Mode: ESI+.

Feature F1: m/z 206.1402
Very strong (50-100%): [137.0826 [C6H9N4+ loss of C4H7N] / 165.1137 [C8H13N4+ loss of C2H3N] / 206.1406 [precursor]]
Strong (15-50%): [73.0652 / 95.0605 [C5H7N2+] / 97.0763 [C5H9N2+] / 109.0763 [C6H9N2+ loss of C4H7N3] / 124.0873 [C6H10N3+ loss of C4H6N2] / 148.0872 [C8H10N3+ loss of C2H6N2] / 150.1028 [C8H12N3+ loss of C2H4N2] / 161.0824 [C8H9N4+ loss of C2H7N] / 164.0936 [C7H10N5+ loss of C3H6] / 179.0930 / 189.1141 [C10H13N4+ loss of NH3]]
Assignment: Ion formula probably C10H16N5+. tR 8.1 min.

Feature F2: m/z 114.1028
Very strong (50-100%): [70.0655 [C4H8N+ loss of CH4N2] / 83.0605 [C4H7N2+ loss of CH5N] / 97.0761 [C5H9N2+ loss of NH3] / 114.1028 [precursor]]
Strong (15-50%): [56.0500 [C3H6N+ loss of C2H6N2] / 58.0656 [C3H8N+ loss of C2H4N2] / 72.0811 [C4H10N+ loss of CH2N2] / 73.0763 [C3H9N2+ loss of C2H3N] / 96.0808]
Medium (4-15%): [54.0344 [C3H4N+ loss of C2H8N2] / 59.0371 / 67.0294 / 71.0607 [C3H7N2+ loss of C2H5N] / 86.0602]
Assignment: Ion formula C5H12N3+; adduct and structure open. tR 8.0 min.

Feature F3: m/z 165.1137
Very strong (50-100%): [107.0606 [C6H7N2+ loss of C2H6N2] / 124.0873 [C6H10N3+ loss of C2H3N] / 148.0873 [C8H10N3+ loss of NH3]]
Strong (15-50%): [83.0606 [C4H7N2+ loss of C4H6N2] / 165.1137 [precursor]]
Medium (4-15%): [59.0609 [C2H7N2+] / 108.0639 / 115.9643 / 125.0713 / 125.0825 [C5H9N4+ loss of C3H4] / 149.0906]
Weak (0-4%): [120.0812 / 125.0905]
Assignment: Ion formula C8H13N4+; adduct and structure open. tR 8.3 min.

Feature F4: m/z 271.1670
Very strong (50-100%): [124.0873 [C6H10N3+] / 271.1668 [precursor]]
Strong (15-50%): [148.0873 [C8H10N3+] / 189.1142 [C10H13N4+ loss of C4H6N2] / 230.1403 [C12H16N5+ loss of C2H3N] / 254.2480]
Medium (4-15%): [90.9768 / 91.8876 / 100.0758 / 135.0031 / 213.1146 [C12H13N4+ loss of C2H6N2] / 231.1242 / 231.1436 / 254.1399 [C14H16N5+ loss of NH3]]
Assignment: Ion formula C14H19N6+; adduct and structure open. Another ion of the same compound would help confirm this. tR 8.3 min.

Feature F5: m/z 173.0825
Very strong (50-100%): [92.0369 [C5H4N2+•] / 133.0638 [C7H7N3+•]]
Strong (15-50%): [65.0264 [C4H3N+•] / 132.0560 [C7H6N3+ loss of C2H3N] / 147.0794 [C8H9N3+•]]
Medium (4-15%): [91.0292 [C5H3N2+ loss of C4H6N2] / 93.0448 [C5H5N2+ loss of C4H4N2] / 106.0527 [C6H6N2+•] / 111.0555 / 134.0716 [C7H8N3+ loss of C2HN] / 173.0826 [precursor]]
Weak (0-4%): [96.0319 / 107.0480 / 150.0665]
Assignment: Ion formula C9H9N4+; adduct and structure open. May be an in-source fragment. tR 8.0 min.

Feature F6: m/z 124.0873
Very strong (50-100%): [124.0872 [precursor]]
Strong (15-50%): [81.0449 [C4H5N2+ loss of C2H5N] / 82.0527 / 83.0605 [C4H7N2+ loss of C2H3N]]
Medium (4-15%): [54.0344 [C3H4N+ loss of C3H6N2] / 83.0563]
Weak (0-4%): [56.0500 [C3H6N+ loss of C3H4N2] / 68.0498 [C4H6N+ loss of C2H4N2] / 95.0604 [C5H7N2+ loss of CH3N] / 97.0761 [C5H9N2+ loss of HCN] / 107.0605 [C6H7N2+ loss of NH3]]
Assignment: Ion formula C6H10N3+; adduct and structure open. tR 8.1 min.

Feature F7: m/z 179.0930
Very strong (50-100%): [137.0826 [C6H9N4+ loss of C2H2O]]
Strong (15-50%): [95.0604 [C5H7N2+ loss of C3H4N2O] / 136.0874 [C7H10N3+ loss of HNCO] / 138.1030 / 179.0931 [precursor]]
Medium (4-15%): [81.0449 [C4H5N2+ loss of C4H6N2O] / 96.0556 [C4H6N3+ loss of C4H5NO] / 97.0761 [C5H9N2+ loss of C3H2N2O] / 110.0715 [C5H8N3+ loss of C3H3NO] / 112.0872 [C5H10N3+ loss of C3HNO] / 122.0716 [C6H8N3+ loss of C2H3NO] / 138.0859 / 161.0821 [C8H9N4+ loss of H2O] / 162.1027]
Assignment: Ion formula C8H11N4O+; adduct and structure open. tR 7.8 min.

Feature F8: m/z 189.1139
Very strong (50-100%): [67.0294 [C3H3N2+] / 107.0605 [C6H7N2+ loss of C4H6N2] / 148.0873 [C8H10N3+ loss of C2H3N] / 149.0824 [C7H9N4+ loss of C3H4]]
Strong (15-50%): [189.1139 [precursor]]
Medium (4-15%): [66.0342 [C4H4N+] / 80.0497 [C5H6N+] / 106.9048 / 108.0558 [C5H6N3+ loss of C5H7N] / 108.9045 / 124.0874 [C6H10N3+ loss of C4H3N] / 147.0669 [C7H7N4+ loss of C3H6] / 147.0795 / 173.0824 [C9H9N4+ loss of CH4]]
Assignment: Ion formula probably C10H13N4+. tR 8.2 min.

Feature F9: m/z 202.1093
Very strong (50-100%): [161.0823 [C8H9N4+ loss of C2H3N]]
Strong (15-50%): [120.0559 [C6H6N3+ loss of C4H6N2] / 202.1094 [precursor]]
Medium (4-15%): [79.0293 [C4H3N2+] / 93.0448 [C5H5N2+] / 121.0637 / 122.0715 [C6H8N3+ loss of C4H4N2] / 134.0717 [C7H8N3+ loss of C3H4N2] / 162.0856 / 175.0981 [C9H11N4+ loss of HCN] / 179.0930]
Weak (0-4%): [119.0607 / 136.0874 / 163.0982]
Assignment: Ion formula C10H12N5+; adduct and structure open. tR 7.9 min.

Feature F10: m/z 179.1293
Very strong (50-100%): [137.0826 [C6H9N4+ loss of C3H6]]
Strong (15-50%): [95.0605 [C5H7N2+ loss of C4H8N2] / 138.1030 [C7H12N3+ loss of C2H3N] / 179.1296 [precursor]]
Medium (4-15%): [68.0499 [C4H6N+] / 81.0450 [C4H5N2+ loss of C5H10N2] / 96.0557 [C4H6N3+ loss of C5H9N] / 97.0762 [C5H9N2+ loss of C4H6N2] / 110.0715 [C5H8N3+ loss of C4H7N] / 112.0872 [C5H10N3+ loss of C4H5N] / 122.0716 [C6H8N3+ loss of C3H7N] / 136.0875 [C7H10N3+ loss of C2H5N] / 139.0982 [C6H11N4+ loss of C3H4] / 162.1028 [C9H12N3+ loss of NH3]]
Assignment: Ion formula C9H15N4+; adduct and structure open. tR 7.9 min.

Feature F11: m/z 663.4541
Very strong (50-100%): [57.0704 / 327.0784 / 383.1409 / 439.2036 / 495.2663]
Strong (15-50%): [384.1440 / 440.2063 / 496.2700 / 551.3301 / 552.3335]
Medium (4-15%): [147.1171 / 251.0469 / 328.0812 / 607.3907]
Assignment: Unassigned. tR 8.1 min.

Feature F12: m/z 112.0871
Very strong (50-100%): [112.0871 [precursor]]
Strong (15-50%): [70.0654 [C4H8N+ loss of CH2N2] / 71.0607 [C3H7N2+ loss of C2H3N] / 83.0605 [C4H7N2+ loss of CH3N]]
Medium (4-15%): [54.0344 [C3H4N+ loss of C2H6N2] / 56.0500 [C3H6N+ loss of C2H4N2] / 68.0498 [C4H6N+ loss of CH4N2] / 70.0529 / 72.0811 [C4H10N+ loss of CN2] / 85.0761 [C4H9N2+ loss of HCN] / 95.0604 [C5H7N2+ loss of NH3] / 96.0808 / 97.0761]
Weak (0-4%): [110.0714]
Assignment: Ion formula C5H10N3+; adduct and structure open. tR 7.8 min.

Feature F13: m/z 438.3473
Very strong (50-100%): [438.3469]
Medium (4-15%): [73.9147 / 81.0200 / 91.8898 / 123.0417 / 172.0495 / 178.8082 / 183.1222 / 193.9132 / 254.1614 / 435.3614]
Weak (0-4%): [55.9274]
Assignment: Unknown. tR 8.2 min.

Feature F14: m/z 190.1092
Very strong (50-100%): [67.0294 [C3H3N2+] / 149.0824 [C7H9N4+ loss of C2H3N]]
Strong (15-50%): [107.0606 [C6H7N2+ loss of C3H5N3] / 148.0873 [C8H10N3+ loss of CH2N2]]
Medium (4-15%): [80.0497 [C5H6N+] / 85.0398 / 108.0557 [C5H6N3+ loss of C4H6N2] / 122.0715 [C6H8N3+ loss of C3H4N2] / 124.0872 [C6H10N3+ loss of C3H2N2] / 141.0536 / 150.0858 / 190.1093 [precursor]]
Weak (0-4%): [66.0342 / 173.0827]
Assignment: Ion formula C9H12N5+; adduct and structure open. tR 7.9 min.

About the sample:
Source: Homo sapiens
Instrument: Q Exactive
Study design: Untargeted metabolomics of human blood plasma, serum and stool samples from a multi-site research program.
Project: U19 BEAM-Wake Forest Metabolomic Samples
Tags: Serum, Plasma, Fecal
Accession: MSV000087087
